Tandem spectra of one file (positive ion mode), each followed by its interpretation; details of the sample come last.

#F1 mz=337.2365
93.0698 3
95.0854 8 C7H11+
107.0854 4
109.0647 3
109.1011 6 C8H13+
121.1010 100 C9H13+
122.1044 4
123.0802 3
135.1166 4 C10H15+
137.0960 36 C9H13O+
137.1322 4 C10H17+
139.1116 7 C9H15O+
145.1010 3
163.1116 12 C11H15O+
165.0909 48 C10H13O2+
181.1221 11 C11H17O2+
301.2152 6 C20H29O2+ (2 H2O lost)
319.2263 9 C20H31O3+ (H2O lost)
337.2368 3 C20H33O4+ precursor
Ion formula C20H33O4+; adduct and structure open. (p = 1.00). tR 3.3 min.

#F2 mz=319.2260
93.0699 3
95.0855 5 C7H11+
105.0698 4
107.0855 4
109.1012 4
121.1011 100 C9H13+
122.1044 3
135.1167 4 C10H15+
137.0961 25 C9H13O+
163.1116 10 C11H15O+
165.0910 31 C10H13O2+
181.1221 7 C11H17O2+
301.2149 4
319.2262 5 C20H31O3+ precursor
Ion formula C20H31O3+; adduct and structure open. (p = 0.99). tR 3.3 min.

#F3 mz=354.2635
81.0700 3
89.0596 3
95.0854 5 C7H11+
107.0855 3
109.0647 3
109.1010 4
121.1011 100 C9H13+
122.1043 4
135.1167 5 C10H15+
137.0961 30 C9H13O+
137.1324 6 C10H17+
139.1116 8 C9H15O+
163.1117 13 C11H15O+
165.0910 57 C10H13O2+
181.1223 19 C11H17O2+
199.1327 4 C11H19O3+
301.2154 10 C20H29O2+ (2 H2O + NH3 lost)
319.2263 28 C20H31O3+ (H2O + NH3 lost)
320.2299 4
337.2369 18 C20H33O4+ (NH3 lost)
C20H36NO4+; most likely C20H32O4 as [M+NH4]+. No structure assigned. (p = 0.99). tR 3.3 min.

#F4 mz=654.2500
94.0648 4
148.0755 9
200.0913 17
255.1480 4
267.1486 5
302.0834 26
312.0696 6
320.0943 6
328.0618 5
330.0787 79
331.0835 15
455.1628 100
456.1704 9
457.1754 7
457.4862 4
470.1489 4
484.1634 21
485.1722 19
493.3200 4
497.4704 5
No annotation. tR 3.3 min.

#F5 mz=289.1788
71.0494 11 C4H7O+
81.0700 11 C6H9+
93.0698 21 C7H9+
95.0854 13 C7H11+
105.0697 8 C8H9+
107.0855 27 C8H11+
109.0647 35 C7H9O+
119.0855 14 C9H11+
121.1010 13 C9H13+
123.0804 10 C8H11O+
125.0960 9 C8H13O+
133.1010 10 C10H13+
135.0803 100 C9H11O+
137.0960 23 C9H13O+
145.1012 16 C11H13+
149.0961 14 C10H13O+
151.0754 20 C9H11O2+
153.0908 9 C9H13O2+
157.1011 11 C12H13+
159.1169 17 C12H15+
161.0960 9 C11H13O+
169.1009 13 C13H13+
171.1167 12 C13H15+
173.0960 44 C12H13O+
173.1322 12 C13H17+
185.1325 18 C14H17+
187.1116 22 C13H15O+
189.1271 10 C13H17O+
211.1479 17 C16H19+ (C2H6O3 lost)
213.1273 13 C15H17O+ (C3H8O2 lost)
215.1066 24 C14H15O2+ (C4H10O lost)
229.1584 30 C16H21O+ (C2H4O2 lost)
243.1742 9 C17H23O+ (CH2O2 lost)
253.1582 11 C18H21O+ (2 H2O lost)
271.1689 25 C18H23O2+ (H2O lost)
289.1797 10 C18H25O3+ precursor
Ion formula C18H25O3+; adduct and structure open. (p = 1.00). tR 3.3 min.

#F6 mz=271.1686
95.0858 8 C7H11+
97.0653 3
107.0857 8 C8H11+
109.1015 10 C8H13+
123.0808 4 C8H11O+
135.0805 21 C9H11O+
137.0965 5 C9H13O+
143.0856 4 C11H11+
145.1014 8 C11H13+
147.1170 4
151.1485 5 C11H19+
157.1009 18 C12H13+
158.1091 3
159.0807 4
159.1179 12
169.1017 9 C13H13+
171.1174 5 C13H15+
172.0891 10
173.0959 44 C12H13O+ (C6H10O lost)
185.1331 8 C14H17+ (C4H6O2 lost)
187.1117 14 C13H15O+ (C5H8O lost)
195.1377 100 C12H19O2+ (C6H4 lost)
197.0966 12 C14H13O+ (C4H10O lost)
201.0917 8 C13H13O2+ (C5H10 lost)
211.1489 12 C16H19+ (C2H4O2 lost)
213.1283 14 C15H17O+ (C3H6O lost)
215.1067 39 C14H15O2+ (C4H8 lost)
225.1650 11 C17H21+ (CH2O2 lost)
227.1443 5
228.1507 4
229.1585 19 C16H21O+ (C2H2O lost)
248.9012 4
253.1582 15 C18H21O+ (H2O lost)
254.2481 5
255.1590 58
271.1684 72 C18H23O2+ precursor
Ion formula C18H23O2+; adduct and structure open. (p = 0.98). tR 3.3 min.
Possible structures for C18H24O3 [M+H-H2O]+ (probability): CC(=O)C=CC=C(C)C=CC1=C(C)C(=O)C(O)CC1(C)C (0.09) | CC(C=CC1(O)C(C)=C(C2CC2)C(=O)CC1(C)C)=CC=O (0.07) | not listed (0.84)

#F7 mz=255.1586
57.0703 8 C4H9+
87.0441 5 C4H7O2+
95.0855 4 C7H11+
109.1012 16 C8H13+
125.0960 4 C8H13O+
135.0804 4
137.0960 6 C9H13O+
139.0753 12 C8H11O2+
149.1325 11 C11H17+
151.1481 11 C11H19+
167.1430 8 C11H19O+ (C3H4O3 lost)
191.1430 3
193.1587 4
195.1379 100 C12H19O2+ (C2H4O2 lost)
196.1413 5
255.1589 8 C14H23O4+ precursor
Ion formula C14H23O4+; adduct and structure open. (p = 0.99). tR 3.4 min.

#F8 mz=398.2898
67.0546 50 C5H7+
69.0701 29 C5H9+
73.0287 100 C3H5O2+
79.0543 43 C6H7+
81.0699 77 C6H9+
83.0858 24 C6H11+
89.0597 99
91.0543 68 C7H7+
93.0698 58 C7H9+
95.0856 45 C7H11+
105.0698 55 C8H9+
107.0853 40 C8H11+
109.0648 32 C7H9O+
109.1011 16 C8H13+
117.0698 38 C9H9+
119.0857 46 C9H11+
121.1012 45 C9H13+
129.0697 37 C10H9+
131.0855 61 C10H11+
133.0857 44
133.1007 54 C10H13+
135.1167 28 C10H15+
143.0856 37 C11H11+
145.1010 49 C11H13+
147.0801 16 C10H11O+
147.1167 38 C11H15+
149.0960 32 C10H13O+
157.1013 31 C12H13+
159.1167 28 C12H15+
161.1326 35 C12H17+
167.1063 26 C10H15O2+
171.1169 40 C13H15+
173.1323 14 C13H17+
189.1276 26 C13H17O+
247.1689 12
327.2324 28 C22H31O2+ (H9NO3 lost)
C22H40NO5+; most likely C22H36O5 as [M+NH4]+. No structure assigned. (p = 0.89). tR 3.4 min.

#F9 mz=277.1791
81.0700 11 C6H9+
95.0855 4
109.0647 5 C7H9O+
111.0440 12 C6H7O2+
121.1011 3
125.0596 3
133.1011 3
135.1167 4
137.0597 100 C8H9O2+
138.0629 4
147.1167 4
149.0961 3
161.0960 6 C11H13O+
175.1117 4 C12H15O+
203.1793 6 C15H23+ (C2H2O3 lost)
231.1741 7 C16H23O+ (CH2O2 lost)
249.1845 4
277.1791 6 C17H25O3+ precursor
Ion formula C17H25O3+; adduct and structure open. (p = 1.00). tR 3.5 min.

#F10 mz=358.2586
67.0548 26 C5H7+
69.0704 18 C5H9+
79.0546 8 C6H7+
81.0704 34 C6H9+
93.0703 25 C7H9+
95.0492 9 C6H7O+
95.0858 31 C7H11+
105.0700 12 C8H9+
107.0858 32 C8H11+
109.0650 8 C7H9O+
109.1013 76 C8H13+
117.0698 7 C9H9+
119.0858 26 C9H11+
121.1016 27 C9H13+
125.0967 10 C8H13O+
131.0858 10 C10H11+
133.1015 19 C10H13+
135.1173 23 C10H15+
137.0603 31 C8H9O2+
147.1169 21 C11H15+
149.0970 7 C10H13O+
149.1332 9 C11H17+
155.1068 9 C9H15O2+
159.0807 8 C11H11O+
161.1332 20 C12H17+
170.1172 42 C9H16NO2+
171.1188 10
172.1340 27 C9H18NO2+
173.1180 25 C9H17O3+
175.1487 11 C13H19+
185.1327 9 C14H17+
277.1804 100 C17H25O3+ (C2H11NO2 lost)
277.2169 29 C18H29O2+ (CH7NO3 lost)
278.1843 8
294.2437 11 C18H32NO2+ (CH2O2 + H2O lost)
295.1909 42 C17H27O4+ (C2H9NO lost)
Ion formula C19H36NO5+; adduct and structure open. (p = 0.94). tR 3.5 min.

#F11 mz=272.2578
86.0600 7 C4H8NO+
100.0757 13 C5H10NO+
254.2476 100 C16H32NO+ (H2O lost)
255.2511 7
272.2580 34 C16H34NO2+ precursor
C16H34NO2+; most likely C16H33NO2 as [M+H]+. No structure assigned. (p = 0.81). tR 3.6 min.
Possible structures for C16H33NO2 [M+H]+ (probability): CCCCCCCCCCCCN1CCOC(O)C1 (in silico) (0.11) | not listed (0.89)

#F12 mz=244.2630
57.0703 14 C4H9+
58.0655 2 C3H8N+
62.0605 18 C2H8NO+
67.0540 2 C5H7+
70.0647 2 C4H8N+
71.0857 9 C5H11+
81.0703 2 C6H9+
82.9449 2
85.1011 7 C6H13+
145.1018 2
152.0857 2
162.8835 2
224.1228 14
226.2163 9
227.0832 2
244.2631 100 C15H34NO+ precursor
C15H34NO+; most likely C15H33NO as [M+H]+. No structure assigned. (p = 0.93). tR 3.6 min.
Possible structures for C15H33NO [M+H]+ (probability): 2-(tridecan-2-ylamino)ethanol, CCCCCCCCCCCC(C)NCCO (0.15) | not listed (0.85)

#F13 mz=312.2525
55.0547 7 C4H7+
67.0545 59 C5H7+
69.0705 9 C5H9+
71.0858 8 C5H11+
73.0286 91 C3H5O2+
79.0545 16 C6H7+
80.9480 9
81.0700 50 C6H9+
83.0854 9 C6H11+
85.0647 7 C5H9O+
89.0597 71
93.0698 27 C7H9+
95.0855 32 C7H11+
97.0647 9 C6H9O+
107.0855 25 C8H11+
109.1013 73 C8H13+
117.0700 7 C9H9+
119.0855 16 C9H11+
121.1013 19 C9H13+
133.0860 51
133.1011 22 C10H13+
135.1168 17 C10H15+
149.1324 57 C11H17+
155.1066 44 C9H15O2+
159.1162 30 C12H15+
172.1332 100 C9H18NO2+
173.1172 98 C9H17O3+
177.1277 19
195.1383 34 C12H19O2+
212.1636 36 C12H22NO2+
239.1486 23
248.9005 17
266.0631 17
266.9088 7
277.2162 22 C18H29O2+ (H2O + NH3 lost)
284.0741 16
Ion formula C18H34NO3+; adduct and structure open. (p = 0.97). tR 3.6 min.

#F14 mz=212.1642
53.9114 6
55.0547 10 C4H7+
67.0546 56 C5H7+
69.0702 16 C5H9+
79.0543 10 C6H7+
81.0699 87 C6H9+
82.9449 13
83.0857 17 C6H11+
88.0754 10 C4H10NO+
88.9526 56
89.0597 51
91.0540 10 C7H7+
93.0699 82 C7H9+
95.0855 29 C7H11+
97.0652 8 C6H9O+
99.0435 7 C5H7O2+
107.0856 31 C8H11+
111.0804 12 C7H11O+
117.0698 10 C9H9+ (C3H13NO2 lost)
121.1012 13 C9H13+ (C3H9NO2 lost)
129.9793 13
131.0855 9 C10H11+ (C2H11NO2 lost)
133.1014 17 C10H13+ (C2H9NO2 lost)
135.1168 29 C10H15+ (C2H7NO2 lost)
147.9894 16
149.1326 100 C11H17+ (CH5NO2 lost)
159.1174 43 C12H15+ (2 H2O + NH3 lost)
188.9601 8
194.0812 10
195.1224 25
195.1382 33 C12H19O2+ (NH3 lost)
212.1641 11 C12H22NO2+ precursor
Ion formula C12H22NO2+; adduct and structure open. (p = 1.00). tR 3.6 min.

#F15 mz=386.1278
67.0544 2 C5H7+
71.0493 4 C4H7O+
73.0284 2
79.0542 2 C6H7+
81.0699 4 C6H9+
87.0443 7 C4H7O2+
89.0598 2
91.0541 2 C7H7+
93.0695 4 C7H9+
95.0853 4 C7H11+
97.0648 2
106.0650 5 C7H8N+
107.0851 4 C8H11+
108.0443 5 C6H6NO+
117.0694 2
121.1009 4 C9H13+
131.0849 2
133.0856 2
135.1174 2
145.1012 2 C11H13+
156.0115 10 C6H6NO2S+
159.1176 2
175.1116 2
185.1322 2
202.0977 2
215.0930 4 C11H11N4O+
229.1082 48 C12H13N4O+
229.1306 2
230.1155 22 C12H14N4O+•
231.1232 23 C12H15N4O+
245.1031 2 C12H13N4O2+
293.0693 4 C12H13N4O3S+ (C6H7N lost)
301.2140 2
311.0803 4
320.1496 5 C18H18N5O+ (H2O2S lost)
386.1276 100 C18H20N5O3S+ precursor
C18H20N5O3S+; most likely C18H19N5O3S as [M+H]+. No structure assigned. Likely class: Benzene and substituted derivatives. (p = 0.91). tR 3.6 min.

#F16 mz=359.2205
67.0548 19 C5H7+
69.0704 10 C5H9+
79.0548 9 C6H7+
81.0703 24 C6H9+
91.0545 19 C7H7+
93.0702 19 C7H9+
95.0496 18 C6H7O+
95.0858 28 C7H11+
97.0649 5 C6H9O+
105.0704 19 C8H9+
107.0495 10 C7H7O+
107.0859 18 C8H11+
109.0649 21 C7H9O+
109.1012 83 C8H13+
117.0701 7 C9H9+
119.0862 19 C9H11+
121.1016 17 C9H13+
131.0858 19 C10H11+
133.0654 7 C9H9O+
133.1012 35 C10H13+
135.0809 7 C9H11O+
139.0392 10 C7H7O3+
143.0858 8 C11H11+
145.1019 8 C11H13+
147.1167 6 C11H15+
157.1012 7 C12H13+
159.1175 9 C12H15+
161.0961 35 C11H13O+
161.1332 7 C12H17+
183.1178 5 C14H15+
189.0909 9 C12H13O2+
195.1195 5
256.2630 67
341.2100 48 C22H29O3+ (H2O lost)
342.2134 6
359.2198 100 C22H31O4+ precursor
Ion formula C22H31O4+; adduct and structure open. (p = 1.00). tR 3.6 min.

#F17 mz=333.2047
67.0546 32 C5H7+
79.0543 24 C6H7+
81.0700 48 C6H9+
85.0284 13 C4H5O2+
88.0758 12
91.0542 34 C7H7+
93.0699 42 C7H9+
95.0493 9 C6H7O+
95.0857 51 C7H11+
102.0917 10
105.0699 30 C8H9+
107.0490 13 C7H7O+
107.0850 22 C8H11+
109.0651 45 C7H9O+
109.1010 11 C8H13+
111.0438 25 C6H7O2+
119.0856 31 C9H11+
121.0647 33 C8H9O+
121.1012 9 C9H13+
123.0804 14 C8H11O+
131.0854 21 C10H11+
133.1012 34 C10H13+
135.0801 11 C9H11O+
147.0803 13 C10H11O+
147.1168 13 C11H15+
149.0966 14 C10H13O+
159.0802 14 C11H11O+
163.0751 73 C10H11O2+
165.0913 12 C10H13O2+
177.0912 13 C11H13O2+
270.2779 70
271.2828 11
287.1165 14
297.1841 10 C20H25O2+ (2 H2O lost)
315.1967 12 C20H27O3+ (H2O lost)
333.2070 100 C20H29O4+ precursor
C20H29O4+; most likely C20H28O4 as [M+H]+. No structure assigned. (p = 0.91). tR 3.7 min.

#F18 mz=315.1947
67.0545 18 C5H7+
81.0700 41 C6H9+
93.0699 31 C7H9+
95.0491 36 C6H7O+
95.0853 22 C7H11+
97.0648 21 C6H9O+
105.0700 34 C8H9+
107.0855 36 C8H11+
109.0648 45 C7H9O+
109.1011 40 C8H13+
119.0855 48 C9H11+
121.1011 25 C9H13+
125.0961 21 C8H13O+
131.0855 42 C10H11+
133.1010 74 C10H13+
135.0802 40 C9H11O+
135.1166 18 C10H15+
137.0959 27 C9H13O+
143.0857 25 C11H11+
145.1013 67 C11H13+
147.0802 42 C10H11O+
147.1168 32 C11H15+
149.0597 24 C9H9O2+
149.0961 27 C10H13O+
157.1012 20 C12H13+
159.0804 30 C11H11O+
159.1167 100 C12H15+
161.0960 61 C11H13O+
173.1322 46 C13H17+
187.1116 71 C13H15O+
195.1167 19 C15H15+
201.1270 22 C14H17O+
213.1277 29 C15H17O+
215.1424 20 C15H19O+
241.1221 27 C16H17O2+ (C4H10O lost)
315.1964 19 C20H27O3+ precursor
Ion formula C20H27O3+; adduct and structure open. (p = 0.99). tR 3.7 min.

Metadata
Source given for the study: environmental samples
Acquired on: Q Exactive
Preparation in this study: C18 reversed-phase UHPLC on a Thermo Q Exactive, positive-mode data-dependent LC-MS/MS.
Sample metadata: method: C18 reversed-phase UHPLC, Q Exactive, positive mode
Project: EMP 500 Metabolomics
